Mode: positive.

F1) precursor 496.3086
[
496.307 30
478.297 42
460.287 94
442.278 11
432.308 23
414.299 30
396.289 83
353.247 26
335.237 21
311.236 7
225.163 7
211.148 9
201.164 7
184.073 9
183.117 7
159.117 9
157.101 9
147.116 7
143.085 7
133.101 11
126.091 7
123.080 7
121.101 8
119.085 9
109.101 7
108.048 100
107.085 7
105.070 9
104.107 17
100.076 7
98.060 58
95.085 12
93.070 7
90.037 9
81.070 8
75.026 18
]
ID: Ion formula C27H46NO5S+; adduct and structure open. Estimated probability 0.97. Retention time: 5.2 min.
Fragment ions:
  496.307 C27H46NO5S+ (precursor)
  478.297 C27H44NO4S+ loss of H2O
  460.287 C27H42NO3S+ loss of 2 H2O
  442.278 C27H40NO2S+ loss of 3 H2O
  414.299 C26H40NO3+ loss of CH6O2S
  396.289 C26H38NO2+
  353.247 C24H33O2+
  335.237 C24H31O+
  311.236 C22H31O+
  225.163 C17H21+
  211.148 C16H19+
  201.164 C15H21+
  183.117 C14H15+
  159.117 C12H15+
  157.101 C12H13+
  147.116 C11H15+
  143.085 C11H11+
  133.101 C10H13+
  126.091 C7H12NO+
  123.080 C8H11O+
  121.101 C9H13+
  119.085 C9H11+
  109.101 C8H13+
  108.048 C3H10NOS+
  107.085 C8H11+
  105.070 C8H9+
  104.107 C5H14NO+
  100.076 C5H10NO+
  98.060 C5H8NO+
  95.085 C7H11+
  93.070 C7H9+
  90.037 C3H8NS+
  81.070 C6H9+
  75.026 C3H7S+

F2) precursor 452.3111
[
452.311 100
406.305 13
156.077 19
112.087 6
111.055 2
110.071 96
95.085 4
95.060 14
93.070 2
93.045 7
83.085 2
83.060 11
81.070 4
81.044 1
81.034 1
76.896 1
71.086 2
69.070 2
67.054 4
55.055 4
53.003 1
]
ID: C24H42N3O5+; most likely C24H41N3O5 as [M+H]+. No structure assigned. Estimated probability 0.93. Retention time: 5.1 min.
Fragment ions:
  452.311 C24H42N3O5+ (precursor)
  406.305 C23H40N3O3+ loss of CH2O2
  156.077 C6H10N3O2+
  112.087 C5H10N3+
  110.071 C5H8N3+
  95.085 C7H11+
  95.060 C5H7N2+
  93.045 C5H5N2+
  83.060 C4H7N2+
  81.070 C6H9+
  55.055 C4H7+
Chance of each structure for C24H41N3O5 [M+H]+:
  O=C(O)CCCCCCCCCCCCCCCCC(=O)NC(Cc1cnc[nH]1)C(=O)O (in silico) 0.09
  O=C(CCCCCCCC1OC1CCCCCCCCO)NC(Cc1cnc[nH]1)C(=O)O (in silico) 0.05
  something else 0.86

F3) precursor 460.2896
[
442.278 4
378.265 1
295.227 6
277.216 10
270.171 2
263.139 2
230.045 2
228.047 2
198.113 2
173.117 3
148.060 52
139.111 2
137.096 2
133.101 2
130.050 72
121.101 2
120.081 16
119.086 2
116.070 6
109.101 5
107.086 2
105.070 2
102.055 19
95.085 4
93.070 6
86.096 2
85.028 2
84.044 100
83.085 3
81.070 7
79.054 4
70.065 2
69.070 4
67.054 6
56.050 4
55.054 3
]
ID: C23H42NO8+; most likely C23H41NO8 as [M+H]+. No structure assigned. Likely class: Carboxylic acids and derivatives. Estimated probability 0.93. Retention time: 5.2 min.
Fragment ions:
  442.278 C23H40NO7+ loss of H2O
  295.227 C18H31O3+
  277.216 C18H29O2+
  148.060 C5H10NO4+
  130.050 C5H8NO3+
  120.081 C8H10N+
  116.070 C5H10NO2+
  109.101 C8H13+
  102.055 C4H8NO2+
  93.070 C7H9+
  84.044 C4H6NO+
  81.070 C6H9+
  67.054 C5H7+

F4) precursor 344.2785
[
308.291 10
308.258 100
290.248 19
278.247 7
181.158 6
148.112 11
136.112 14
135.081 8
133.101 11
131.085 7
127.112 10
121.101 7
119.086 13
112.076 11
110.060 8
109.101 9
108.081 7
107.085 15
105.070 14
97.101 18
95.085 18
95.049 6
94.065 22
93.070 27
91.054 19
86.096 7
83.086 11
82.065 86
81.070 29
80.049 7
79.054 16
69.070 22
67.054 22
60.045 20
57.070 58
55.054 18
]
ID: Ion formula C19H38NO4+; adduct and structure open. Estimated probability 0.99. Retention time: 5.1 min.
Fragment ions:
  308.258 C19H34NO2+ loss of 2 H2O
  290.248 C19H32NO+ loss of 3 H2O
  278.247 C18H32NO+ loss of CH6O3
  181.158 C12H21O+
  148.112 C10H14N+
  136.112 C9H14N+
  135.081 C9H11O+
  133.101 C10H13+
  131.085 C10H11+
  127.112 C8H15O+
  121.101 C9H13+
  119.086 C9H11+
  112.076 C6H10NO+
  110.060 C6H8NO+
  109.101 C8H13+
  108.081 C7H10N+
  107.085 C8H11+
  105.070 C8H9+
  97.101 C7H13+
  95.085 C7H11+
  95.049 C6H7O+
  94.065 C6H8N+
  93.070 C7H9+
  91.054 C7H7+
  86.096 C5H12N+
  83.086 C6H11+
  82.065 C5H8N+
  81.070 C6H9+
  80.049 C5H6N+
  79.054 C6H7+
  69.070 C5H9+
  67.054 C5H7+
  60.045 C2H6NO+
  57.070 C4H9+
  55.054 C4H7+

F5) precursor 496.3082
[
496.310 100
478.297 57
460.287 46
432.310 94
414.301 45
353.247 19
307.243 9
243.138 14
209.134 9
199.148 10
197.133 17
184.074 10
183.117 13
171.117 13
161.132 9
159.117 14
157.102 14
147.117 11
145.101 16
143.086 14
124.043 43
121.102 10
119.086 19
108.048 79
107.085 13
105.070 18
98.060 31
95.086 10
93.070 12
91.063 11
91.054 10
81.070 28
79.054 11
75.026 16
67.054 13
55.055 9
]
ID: Tentative composition C27H46NO5S+. Estimated probability 0.75. Retention time: 5.3 min.
Fragment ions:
  496.310 C27H46NO5S+ (precursor)
  478.297 C27H44NO4S+ loss of H2O
  460.287 C27H42NO3S+ loss of 2 H2O
  432.310 C26H42NO4+ loss of CH4OS
  414.301 C26H40NO3+ loss of CH6O2S
  353.247 C24H33O2+
  243.138 C16H19O2+
  199.148 C15H19+
  183.117 C14H15+
  171.117 C13H15+
  161.132 C12H17+
  159.117 C12H15+
  157.102 C12H13+
  147.117 C11H15+
  145.101 C11H13+
  143.086 C11H11+
  124.043 C3H10NO2S+
  121.102 C9H13+
  119.086 C9H11+
  108.048 C3H10NOS+
  107.085 C8H11+
  105.070 C8H9+
  98.060 C5H8NO+
  95.086 C7H11+
  93.070 C7H9+
  91.054 C7H7+
  81.070 C6H9+
  79.054 C6H7+
  75.026 C3H7S+
  67.054 C5H7+
  55.055 C4H7+

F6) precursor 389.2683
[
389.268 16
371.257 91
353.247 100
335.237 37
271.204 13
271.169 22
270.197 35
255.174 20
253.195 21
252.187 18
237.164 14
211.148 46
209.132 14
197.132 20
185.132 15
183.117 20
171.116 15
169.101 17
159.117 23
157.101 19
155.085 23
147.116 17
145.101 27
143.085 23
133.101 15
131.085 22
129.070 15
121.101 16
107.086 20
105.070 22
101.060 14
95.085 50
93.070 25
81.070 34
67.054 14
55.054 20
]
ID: Ion formula C24H37O4+; adduct and structure open. Likely class: Steroids and steroid derivatives. May be an in-source fragment. Estimated probability 1.00. Retention time: 5.3 min.
Fragment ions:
  389.268 C24H37O4+ (precursor)
  371.257 C24H35O3+ loss of H2O
  353.247 C24H33O2+ loss of 2 H2O
  335.237 C24H31O+ loss of 3 H2O
  271.169 C18H23O2+
  270.197 C19H26O+•
  255.174 C18H23O+
  253.195 C19H25+
  252.187 C19H24+•
  211.148 C16H19+
  209.132 C16H17+
  197.132 C15H17+
  185.132 C14H17+
  183.117 C14H15+
  171.116 C13H15+
  169.101 C13H13+
  159.117 C12H15+
  157.101 C12H13+
  155.085 C12H11+
  147.116 C11H15+
  145.101 C11H13+
  143.085 C11H11+
  133.101 C10H13+
  131.085 C10H11+
  129.070 C10H9+
  121.101 C9H13+
  107.086 C8H11+
  105.070 C8H9+
  101.060 C5H9O2+
  95.085 C7H11+
  93.070 C7H9+
  81.070 C6H9+
  67.054 C5H7+
  55.054 C4H7+

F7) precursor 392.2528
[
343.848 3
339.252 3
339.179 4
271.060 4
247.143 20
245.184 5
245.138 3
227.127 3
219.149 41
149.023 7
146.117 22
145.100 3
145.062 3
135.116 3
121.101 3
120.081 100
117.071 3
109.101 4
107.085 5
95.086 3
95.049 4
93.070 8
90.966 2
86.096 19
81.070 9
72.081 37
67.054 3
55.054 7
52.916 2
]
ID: C21H34N3O4+; most likely C21H33N3O4 as [M+H]+. No structure assigned. Estimated probability 0.90. Retention time: 5.0 min.
Fragment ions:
  247.143 C14H19N2O2+
  219.149 C13H19N2O+
  149.023 C8H5O3+
  146.117 C7H16NO2+
  120.081 C8H10N+
  107.085 C8H11+
  93.070 C7H9+
  86.096 C5H12N+
  81.070 C6H9+
  72.081 C4H10N+
  55.054 C4H7+

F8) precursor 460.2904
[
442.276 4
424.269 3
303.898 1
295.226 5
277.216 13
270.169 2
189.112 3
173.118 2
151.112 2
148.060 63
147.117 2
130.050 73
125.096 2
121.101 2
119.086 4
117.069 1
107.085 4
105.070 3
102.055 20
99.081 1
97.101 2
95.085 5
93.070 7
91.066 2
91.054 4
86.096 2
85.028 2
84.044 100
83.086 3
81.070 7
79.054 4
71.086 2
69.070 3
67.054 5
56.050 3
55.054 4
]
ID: C23H42NO8+; most likely C23H41NO8 as [M+H]+. No structure assigned. Estimated probability 0.94. Retention time: 5.1 min.
Fragment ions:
  295.226 C18H31O3+
  277.216 C18H29O2+
  148.060 C5H10NO4+
  130.050 C5H8NO3+
  102.055 C4H8NO2+
  95.085 C7H11+
  93.070 C7H9+
  84.044 C4H6NO+
  81.070 C6H9+
  67.054 C5H7+
  55.054 C4H7+

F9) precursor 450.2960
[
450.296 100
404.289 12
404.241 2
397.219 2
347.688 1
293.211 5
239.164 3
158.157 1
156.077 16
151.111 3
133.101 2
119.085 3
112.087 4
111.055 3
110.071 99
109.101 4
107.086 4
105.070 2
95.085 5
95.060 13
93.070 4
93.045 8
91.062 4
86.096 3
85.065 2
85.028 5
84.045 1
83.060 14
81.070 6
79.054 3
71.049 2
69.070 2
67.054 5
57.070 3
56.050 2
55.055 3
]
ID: C24H40N3O5+; most likely C24H39N3O5 as [M+H]+. No structure assigned. Estimated probability 0.77. Retention time: 5.0 min.
Fragment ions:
  450.296 C24H40N3O5+ (precursor)
  293.211 C18H29O3+
  156.077 C6H10N3O2+
  110.071 C5H8N3+
  95.085 C7H11+
  95.060 C5H7N2+
  93.070 C7H9+
  93.045 C5H5N2+
  85.028 C4H5O2+
  83.060 C4H7N2+
  81.070 C6H9+
  67.054 C5H7+

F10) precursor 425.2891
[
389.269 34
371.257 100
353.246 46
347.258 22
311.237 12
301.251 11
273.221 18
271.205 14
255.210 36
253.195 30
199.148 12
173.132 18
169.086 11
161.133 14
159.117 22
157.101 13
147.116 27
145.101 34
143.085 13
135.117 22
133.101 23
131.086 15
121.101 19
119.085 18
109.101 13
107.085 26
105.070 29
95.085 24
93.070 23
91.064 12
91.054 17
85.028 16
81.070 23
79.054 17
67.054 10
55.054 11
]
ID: C24H41O6+; most likely C24H40O6 as [M+H]+. No structure assigned. Estimated probability 0.95. Retention time: 5.0 min.
Fragment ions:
  389.269 C24H37O4+ loss of 2 H2O
  371.257 C24H35O3+ loss of 3 H2O
  347.258 C22H35O3+ loss of C2H6O3
  311.237 C22H31O+
  301.251 C21H33O+
  273.221 C19H29O+
  199.148 C15H19+
  173.132 C13H17+
  169.086 C9H13O3+
  161.133 C12H17+
  159.117 C12H15+
  157.101 C12H13+
  147.116 C11H15+
  145.101 C11H13+
  143.085 C11H11+
  135.117 C10H15+
  133.101 C10H13+
  131.086 C10H11+
  121.101 C9H13+
  119.085 C9H11+
  109.101 C8H13+
  107.085 C8H11+
  105.070 C8H9+
  95.085 C7H11+
  93.070 C7H9+
  91.054 C7H7+
  85.028 C4H5O2+
  81.070 C6H9+
  79.054 C6H7+
  67.054 C5H7+
  55.054 C4H7+
Chance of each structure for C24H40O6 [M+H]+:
  3a,7b,21-Trihydroxy-5b-cholanoic acid, CC12CCC(O)CC1CC(O)C1C2CCC2(C)C(C(O)C(O)CCC(=O)O)CCC12 0.10
  something else 0.90

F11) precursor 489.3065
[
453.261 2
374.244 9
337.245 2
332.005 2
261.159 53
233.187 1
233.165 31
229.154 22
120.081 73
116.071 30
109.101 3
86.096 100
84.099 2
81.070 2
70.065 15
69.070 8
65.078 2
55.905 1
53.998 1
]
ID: C26H41N4O5+; most likely C26H40N4O5 as [M+H]+. No structure assigned. Likely class: Polypeptides. Estimated probability 1.00. Retention time: 5.0 min.
Fragment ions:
  374.244 C21H32N3O3+
  261.159 C15H21N2O2+
  233.165 C14H21N2O+
  229.154 C11H21N2O3+
  120.081 C8H10N+
  116.071 C5H10NO2+
  86.096 C5H12N+
  70.065 C4H8N+
  69.070 C5H9+
Chance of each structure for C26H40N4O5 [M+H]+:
  CCC(C)C(N)C(=O)NC(Cc1ccccc1)C(=O)NC(C(=O)N1CCCC1C(=O)O)C(C)CC (in silico) 0.09
  CCC(C)C(N)C(=O)NC(Cc1ccccc1)C(=O)NC(CC(C)C)C(=O)N1CCCC1C(=O)O (in silico) 0.03
  CCC(C)C(NC(=O)C(Cc1ccccc1)NC(=O)C(N)CC(C)C)C(=O)N1CCCC1C(=O)O (in silico) 0.03
  something else 0.85

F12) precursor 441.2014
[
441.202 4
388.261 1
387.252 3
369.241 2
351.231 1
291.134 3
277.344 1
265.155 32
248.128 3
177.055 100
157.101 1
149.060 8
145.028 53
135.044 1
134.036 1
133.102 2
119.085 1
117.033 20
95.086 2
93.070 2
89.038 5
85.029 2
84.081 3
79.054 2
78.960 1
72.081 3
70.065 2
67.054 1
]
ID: C24H28N2O6, [M+H]+: Diferuloyl putrescine or an isomer (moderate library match). COc1cc(C=CC(=O)NCCCCNC(=O)C=Cc2ccc(O)c(OC)c2)ccc1O. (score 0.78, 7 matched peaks). Retention time: 4.9 min.
Fragment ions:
  441.202 C24H29N2O6+ (precursor)
  291.134 C15H19N2O4+
  265.155 C14H21N2O3+
  248.128 C14H18NO3+
  177.055 C10H9O3+
  149.060 C9H9O2+
  145.028 C9H5O2+
  117.033 C8H5O+

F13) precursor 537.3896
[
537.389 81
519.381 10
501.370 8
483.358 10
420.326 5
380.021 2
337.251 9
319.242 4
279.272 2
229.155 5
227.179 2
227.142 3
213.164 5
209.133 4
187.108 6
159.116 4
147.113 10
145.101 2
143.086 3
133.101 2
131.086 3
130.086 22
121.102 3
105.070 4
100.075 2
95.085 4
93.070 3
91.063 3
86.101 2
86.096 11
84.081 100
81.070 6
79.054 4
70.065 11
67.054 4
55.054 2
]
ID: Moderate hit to Lys-CA, CC12C(O)CC3C(C(O)CC4CC(O)CCC43C)C1CCC2C(C)CCC(=O)NC(CCCCN)C(=O)O; C30H52N2O6 as [M+H]+. The formula is firmer than the structure. Could also be Lys-bMCA (CC(CCC(=O)NC(CCCCN)C(=O)O)C1CCC2C3C(O)C(O)C4CC(O)CCC4(C)C3CCC12C). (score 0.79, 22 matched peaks). Retention time: 5.2 min.
Fragment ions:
  537.389 C30H53N2O6+ (precursor)
  519.381 C30H51N2O5+ loss of H2O
  483.358 C30H47N2O3+ loss of 3 H2O
  420.326 C29H42NO+
  229.155 C11H21N2O3+
  227.179 C17H23+
  227.142 C16H19O+
  213.164 C16H21+
  209.133 C16H17+
  187.108 C8H15N2O3+
  159.116 C12H15+
  147.113 C6H15N2O2+
  145.101 C11H13+
  133.101 C10H13+
  131.086 C10H11+
  130.086 C6H12NO2+
  100.075 C5H10NO+
  95.085 C7H11+
  86.096 C5H12N+
  84.081 C5H10N+

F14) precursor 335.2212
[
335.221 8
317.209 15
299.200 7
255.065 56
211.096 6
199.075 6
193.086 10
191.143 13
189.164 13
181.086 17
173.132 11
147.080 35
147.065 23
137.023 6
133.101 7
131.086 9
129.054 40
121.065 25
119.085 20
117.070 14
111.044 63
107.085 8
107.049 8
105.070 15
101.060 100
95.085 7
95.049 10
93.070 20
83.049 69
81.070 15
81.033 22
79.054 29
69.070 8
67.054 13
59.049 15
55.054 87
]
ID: Ion formula C20H31O4+; adduct and structure open. Estimated probability 1.00. Retention time: 5.1 min.
Fragment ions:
  335.221 C20H31O4+ (precursor)
  299.200 C20H27O2+ loss of 2 H2O
  211.096 C11H15O4+
  193.086 C11H13O3+
  191.143 C13H19O+
  189.164 C14H21+
  181.086 C10H13O3+
  173.132 C13H17+
  147.080 C10H11O+
  147.065 C6H11O4+
  137.023 C7H5O3+
  133.101 C10H13+
  131.086 C10H11+
  129.054 C6H9O3+
  121.065 C8H9O+
  119.085 C9H11+
  117.070 C9H9+
  111.044 C6H7O2+
  107.085 C8H11+
  107.049 C7H7O+
  105.070 C8H9+
  101.060 C5H9O2+
  95.085 C7H11+
  95.049 C6H7O+
  93.070 C7H9+
  83.049 C5H7O+
  81.070 C6H9+
  81.033 C5H5O+
  79.054 C6H7+
  69.070 C5H9+
  67.054 C5H7+
  59.049 C3H7O+
  55.054 C4H7+

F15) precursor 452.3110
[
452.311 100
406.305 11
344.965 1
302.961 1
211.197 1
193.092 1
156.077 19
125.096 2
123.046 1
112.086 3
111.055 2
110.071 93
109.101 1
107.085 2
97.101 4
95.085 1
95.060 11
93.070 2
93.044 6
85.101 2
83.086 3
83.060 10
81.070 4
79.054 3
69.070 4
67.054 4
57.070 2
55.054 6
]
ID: C24H42N3O5+; most likely C24H41N3O5 as [M+H]+. No structure assigned. Estimated probability 0.92. Retention time: 5.1 min.
Fragment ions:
  452.311 C24H42N3O5+ (precursor)
  406.305 C23H40N3O3+ loss of CH2O2
  156.077 C6H10N3O2+
  110.071 C5H8N3+
  97.101 C7H13+
  95.060 C5H7N2+
  93.044 C5H5N2+
  83.060 C4H7N2+
  67.054 C5H7+
  55.054 C4H7+
Chance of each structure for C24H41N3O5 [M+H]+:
  O=C(O)CCCCCCCCCCCCCCCCC(=O)NC(Cc1cnc[nH]1)C(=O)O (in silico) 0.09
  O=C(CCCCCCCC1OC1CCCCCCCCO)NC(Cc1cnc[nH]1)C(=O)O (in silico) 0.05
  something else 0.86

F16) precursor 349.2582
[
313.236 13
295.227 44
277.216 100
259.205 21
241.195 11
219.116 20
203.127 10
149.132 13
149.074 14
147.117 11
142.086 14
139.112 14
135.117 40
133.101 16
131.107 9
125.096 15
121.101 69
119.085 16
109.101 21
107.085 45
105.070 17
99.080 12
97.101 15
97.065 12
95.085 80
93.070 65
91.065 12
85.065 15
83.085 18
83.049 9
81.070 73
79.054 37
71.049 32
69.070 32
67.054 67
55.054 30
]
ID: C18H37O6+; most likely C18H36O6 as [M+H]+. No structure assigned. Estimated probability 0.99. Retention time: 4.8 min.
Fragment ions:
  313.236 C18H33O4+ loss of 2 H2O
  295.227 C18H31O3+ loss of 3 H2O
  277.216 C18H29O2+ loss of H8O4
  259.205 C18H27O+ loss of H10O5
  203.127 C10H19O4+
  149.132 C11H17+
  147.117 C11H15+
  139.112 C9H15O+
  135.117 C10H15+
  133.101 C10H13+
  131.107 C7H15O2+
  125.096 C8H13O+
  121.101 C9H13+
  119.085 C9H11+
  109.101 C8H13+
  107.085 C8H11+
  105.070 C8H9+
  99.080 C6H11O+
  97.101 C7H13+
  97.065 C6H9O+
  95.085 C7H11+
  93.070 C7H9+
  85.065 C5H9O+
  83.085 C6H11+
  83.049 C5H7O+
  81.070 C6H9+
  79.054 C6H7+
  71.049 C4H7O+
  69.070 C5H9+
  67.054 C5H7+
  55.054 C4H7+
Chance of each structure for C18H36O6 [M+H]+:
  9,10,12,13-Tetrahydroxyoctadecanoic acid, CCCCCC(O)C(O)CC(O)C(O)CCCCCCCC(=O)O 0.19
  O=C(O)CCCCCCCC(O)CCC(O)C(O)CCCCCO (in silico) 0.05
  something else 0.76

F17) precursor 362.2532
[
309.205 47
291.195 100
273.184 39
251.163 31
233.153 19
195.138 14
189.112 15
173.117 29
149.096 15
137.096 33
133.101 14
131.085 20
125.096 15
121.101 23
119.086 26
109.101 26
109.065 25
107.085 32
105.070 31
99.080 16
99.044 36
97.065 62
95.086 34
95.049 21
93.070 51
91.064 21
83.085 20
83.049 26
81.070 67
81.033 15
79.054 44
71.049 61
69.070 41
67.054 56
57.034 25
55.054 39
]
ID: Ion formula C18H36NO6+; adduct and structure open. Estimated probability 1.00. Retention time: 4.8 min.
Fragment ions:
  309.205 C18H29O4+ loss of 2 H2O + NH3
  291.195 C18H27O3+ loss of H9NO3
  273.184 C18H25O2+ loss of H11NO4
  251.163 C15H23O3+
  233.153 C15H21O2+
  195.138 C12H19O2+
  189.112 C9H17O4+
  173.117 C9H17O3+
  149.096 C10H13O+
  137.096 C9H13O+
  133.101 C10H13+
  131.085 C10H11+
  125.096 C8H13O+
  121.101 C9H13+
  119.086 C9H11+
  109.101 C8H13+
  109.065 C7H9O+
  107.085 C8H11+
  105.070 C8H9+
  99.080 C6H11O+
  99.044 C5H7O2+
  97.065 C6H9O+
  95.086 C7H11+
  95.049 C6H7O+
  93.070 C7H9+
  83.085 C6H11+
  83.049 C5H7O+
  81.070 C6H9+
  81.033 C5H5O+
  79.054 C6H7+
  71.049 C4H7O+
  69.070 C5H9+
  67.054 C5H7+
  57.034 C3H5O+
  55.054 C4H7+

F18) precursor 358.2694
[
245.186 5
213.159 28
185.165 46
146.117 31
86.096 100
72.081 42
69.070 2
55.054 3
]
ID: C18H36N3O4+; most likely C18H35N3O4 as [M+H]+. No structure assigned. Likely class: Polypeptides. Estimated probability 0.99. Retention time: 4.9 min.
Fragment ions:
  245.186 C12H25N2O3+
  213.159 C11H21N2O2+
  185.165 C10H21N2O+
  146.117 C7H16NO2+
  86.096 C5H12N+
  72.081 C4H10N+

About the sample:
Species: Mus musculus
Mass spectrometer: Q Exactive
Preparation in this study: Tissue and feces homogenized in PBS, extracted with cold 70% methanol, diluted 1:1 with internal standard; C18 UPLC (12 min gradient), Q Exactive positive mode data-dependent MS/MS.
Genotype: Baat knockout
Extract: 70% methanol
Material: cecum
Title: BAAT knockout mouse metabolome
